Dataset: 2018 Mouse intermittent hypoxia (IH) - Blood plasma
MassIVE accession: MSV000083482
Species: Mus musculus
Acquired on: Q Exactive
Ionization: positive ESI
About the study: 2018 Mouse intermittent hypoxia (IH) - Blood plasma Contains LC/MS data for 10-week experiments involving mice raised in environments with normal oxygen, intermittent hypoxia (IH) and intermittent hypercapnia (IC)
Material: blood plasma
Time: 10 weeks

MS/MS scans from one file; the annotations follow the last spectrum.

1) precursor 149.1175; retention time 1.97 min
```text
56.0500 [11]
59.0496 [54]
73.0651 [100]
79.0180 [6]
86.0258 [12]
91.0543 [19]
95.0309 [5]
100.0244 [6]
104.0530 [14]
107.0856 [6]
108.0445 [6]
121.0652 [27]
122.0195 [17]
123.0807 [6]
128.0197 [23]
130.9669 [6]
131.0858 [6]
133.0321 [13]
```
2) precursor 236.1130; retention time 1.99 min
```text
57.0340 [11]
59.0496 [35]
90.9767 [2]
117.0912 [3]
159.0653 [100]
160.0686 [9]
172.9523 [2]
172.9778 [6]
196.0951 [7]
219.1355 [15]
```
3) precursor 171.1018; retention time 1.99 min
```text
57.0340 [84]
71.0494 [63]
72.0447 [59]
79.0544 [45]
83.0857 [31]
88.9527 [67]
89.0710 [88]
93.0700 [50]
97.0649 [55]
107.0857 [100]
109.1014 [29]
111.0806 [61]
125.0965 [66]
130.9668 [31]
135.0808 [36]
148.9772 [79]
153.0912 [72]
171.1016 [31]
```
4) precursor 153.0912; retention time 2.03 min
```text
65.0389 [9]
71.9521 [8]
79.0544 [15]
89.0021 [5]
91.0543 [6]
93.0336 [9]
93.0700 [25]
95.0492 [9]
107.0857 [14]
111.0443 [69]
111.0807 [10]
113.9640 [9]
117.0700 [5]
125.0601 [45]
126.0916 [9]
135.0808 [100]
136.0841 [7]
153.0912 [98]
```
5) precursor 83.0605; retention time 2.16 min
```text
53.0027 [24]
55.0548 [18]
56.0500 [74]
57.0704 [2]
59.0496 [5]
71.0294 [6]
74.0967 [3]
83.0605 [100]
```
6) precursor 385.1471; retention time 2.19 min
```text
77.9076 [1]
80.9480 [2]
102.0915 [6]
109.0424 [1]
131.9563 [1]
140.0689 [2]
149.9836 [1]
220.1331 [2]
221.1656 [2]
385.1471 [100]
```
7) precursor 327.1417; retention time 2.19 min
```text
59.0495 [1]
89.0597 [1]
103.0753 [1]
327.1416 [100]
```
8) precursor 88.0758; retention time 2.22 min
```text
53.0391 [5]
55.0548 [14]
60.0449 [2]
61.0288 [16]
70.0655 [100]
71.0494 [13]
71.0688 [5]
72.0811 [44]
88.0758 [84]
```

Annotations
1 (149.1175): Ion C7H17O3+, likely [M+H]+ of C7H16O3; structure open.
Fragment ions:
- 73.0651 = C4H9O+
- 59.0496 = C3H7O+
2 (236.1130): Ion C9H18NO6+, likely [M+NH4]+ of C9H14O6; structure open.
Ranked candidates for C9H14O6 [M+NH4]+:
- 1,1-diacetyloxypropan-2-yl acetate, CC(=O)OC(C)C(OC(C)=O)OC(C)=O: 24%
- triacetin, CC(=O)OCC(COC(C)=O)OC(C)=O: 21%
- 3,3-diacetyloxypropyl acetate, CC(=O)OCCC(OC(C)=O)OC(C)=O: 5%
- something else: 50%
Fragment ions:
- 159.0653 = C7H11O4+
- 59.0496 = C3H7O+
- 57.0340 = C3H5O+
3 (171.1018): Ion C9H15O3+, likely [M+H]+ of C9H14O3; structure open.
Fragment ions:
- 171.1016 = precursor
- 153.0912 = C9H13O2+
- 135.0808 = C9H11O+
- 125.0965 = C8H13O+
- 111.0806 = C7H11O+
- 109.1014 = C8H13+
- 107.0857 = C8H11+
- 97.0649 = C6H9O+
- 93.0700 = C7H9+
- 83.0857 = C6H11+
- 79.0544 = C6H7+
- 71.0494 = C4H7O+
- 57.0340 = C3H5O+
4 (153.0912): The ion is C9H13O2+.
Fragment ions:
- 153.0912 = precursor
- 135.0808 = C9H11O+
- 125.0601 = C7H9O2+
- 117.0700 = C9H9+
- 111.0807 = C7H11O+
- 111.0443 = C6H7O2+
- 107.0857 = C8H11+
- 95.0492 = C6H7O+
- 93.0700 = C7H9+
- 93.0336 = C6H5O+
- 91.0543 = C7H7+
- 79.0544 = C6H7+
- 65.0389 = C5H5+
5 (83.0605): Ion C4H7N2+, likely [M+H]+ of C4H6N2; structure open.
Ranked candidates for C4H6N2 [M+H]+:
- Fomepizole, Cc1cn[nH]c1: 48%
- 4-methylimidazole, Cc1cnc[nH]1: 6%
- something else: 46%
Fragment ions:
- 83.0605 = precursor
- 56.0500 = C3H6N+
6 (385.1471): No confident match or formula.
7 (327.1417): Ion C14H24NaO7+, likely [M+Na]+ of C14H24O7; structure open. Another ion of the same compound would help confirm this.
Fragment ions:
- 327.1416 = precursor
- 103.0753 = C5H11O2+
- 89.0597 = C4H9O2+
- 59.0495 = C3H7O+
8 (88.0758): The ion is C4H10NO+.
Fragment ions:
- 88.0758 = precursor
- 71.0494 = C4H7O+
- 70.0655 = C4H8N+
- 53.0391 = C4H5+
